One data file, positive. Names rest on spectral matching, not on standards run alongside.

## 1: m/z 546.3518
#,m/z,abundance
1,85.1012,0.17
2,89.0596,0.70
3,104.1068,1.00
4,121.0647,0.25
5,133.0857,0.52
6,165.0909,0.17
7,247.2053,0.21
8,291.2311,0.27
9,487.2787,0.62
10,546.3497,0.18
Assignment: Tentative: LPC 18:0 (C26H54NO7P, [M+Na]+). (lysophosphatidylcholine). Retention 5.6 min.
Assigned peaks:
  546.3497: precursor
  487.2787: C23H45NaO7P+ loss of C3H9N
  104.1068: C5H14NO+
  85.1012: C6H13+

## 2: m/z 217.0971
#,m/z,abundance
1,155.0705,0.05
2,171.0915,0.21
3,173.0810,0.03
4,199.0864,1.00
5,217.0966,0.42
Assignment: C12H13N2O2+; most likely C12H12N2O2 as [M+H]+. No structure assigned. Estimated probability 0.91. Retention 2.2 min.
Assigned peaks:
  217.0966: precursor
  199.0864: C12H11N2O+ loss of H2O
  171.0915: C11H11N2+ loss of CH2O2

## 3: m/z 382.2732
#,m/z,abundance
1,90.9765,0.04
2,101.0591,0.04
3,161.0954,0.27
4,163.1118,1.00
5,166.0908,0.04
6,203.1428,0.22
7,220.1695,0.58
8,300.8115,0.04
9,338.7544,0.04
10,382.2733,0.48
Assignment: The ion is C25H36NO2+. Estimated probability 0.99. Retention 4.0 min.
Assigned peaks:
  382.2733: precursor
  220.1695: C14H22NO+ loss of C11H14O
  203.1428: C14H19O+ loss of C11H17NO
  163.1118: C11H15O+
  161.0954: C11H13O+
  101.0591: C5H9O2+

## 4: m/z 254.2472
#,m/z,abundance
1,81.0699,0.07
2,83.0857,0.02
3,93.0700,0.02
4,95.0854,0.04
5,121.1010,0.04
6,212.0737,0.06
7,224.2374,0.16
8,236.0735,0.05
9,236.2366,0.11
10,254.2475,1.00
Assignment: The ion is C16H32NO+. Estimated probability 0.99. Retention 4.2 min.
Assigned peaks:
  254.2475: precursor
  236.2366: C16H30N+ loss of H2O
  224.2374: C15H30N+ loss of CH2O
  121.1010: C9H13+ loss of C7H19NO
  95.0854: C7H11+ loss of C9H21NO
  93.0700: C7H9+ loss of C9H23NO
  83.0857: C6H11+ loss of C10H21NO
  81.0699: C6H9+ loss of C10H23NO

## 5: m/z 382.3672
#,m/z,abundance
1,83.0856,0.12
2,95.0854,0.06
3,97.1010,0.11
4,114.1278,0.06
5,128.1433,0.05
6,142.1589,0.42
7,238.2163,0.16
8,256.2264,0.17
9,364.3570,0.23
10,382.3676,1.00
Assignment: C24H48NO2+; most likely C24H47NO2 as [M+H]+. No structure assigned. Estimated probability 0.82. Retention 5.0 min.
Assigned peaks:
  382.3676: precursor
  364.3570: C24H46NO+ loss of H2O
  256.2264: C15H30NO2+ loss of C9H18
  238.2163: C15H28NO+ loss of C9H20O
  142.1589: C9H20N+
  128.1433: C8H18N+
  114.1278: C7H16N+
  97.1010: C7H13+
  95.0854: C7H11+
  83.0856: C6H11+

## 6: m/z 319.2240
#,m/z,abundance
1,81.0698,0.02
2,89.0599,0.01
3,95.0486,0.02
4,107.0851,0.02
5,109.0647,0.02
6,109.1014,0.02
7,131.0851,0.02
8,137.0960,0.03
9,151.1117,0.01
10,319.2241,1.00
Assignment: The ion is C18H32NaO3+. Another ion of the same compound would help confirm this. Estimated probability 0.98. Retention 5.5 min.
Assigned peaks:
  319.2241: precursor
  151.1117: C10H15O+ loss of C8H17NaO2
  137.0960: C9H13O+ loss of C9H19NaO2
  131.0851: C10H11+ loss of C8H21NaO3
  109.1014: C8H13+
  109.0647: C7H9O+
  107.0851: C8H11+
  95.0486: C6H7O+
  81.0698: C6H9+

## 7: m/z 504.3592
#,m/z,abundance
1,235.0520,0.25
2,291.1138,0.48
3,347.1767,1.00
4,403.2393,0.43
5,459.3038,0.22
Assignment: The ion is C30H51NO3P+. Another ion of the same compound would help confirm this. Estimated probability 0.92. Retention 7.4 min.
Assigned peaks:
  459.3038: C28H44O3P+ loss of C2H7N
  403.2393: C24H36O3P+ loss of C6H15N
  347.1767: C20H28O3P+ loss of C10H23N
  291.1138: C16H20O3P+
  235.0520: C12H12O3P+

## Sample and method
Sample origin: Homo sapiens
Mass spectrometer: Q Exactive
Material: tooth powder
Method: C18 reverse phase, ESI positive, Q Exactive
Extract: methanol-water (1:1)
Clinical group: no disease reported
Project: phase2 1000 teeth
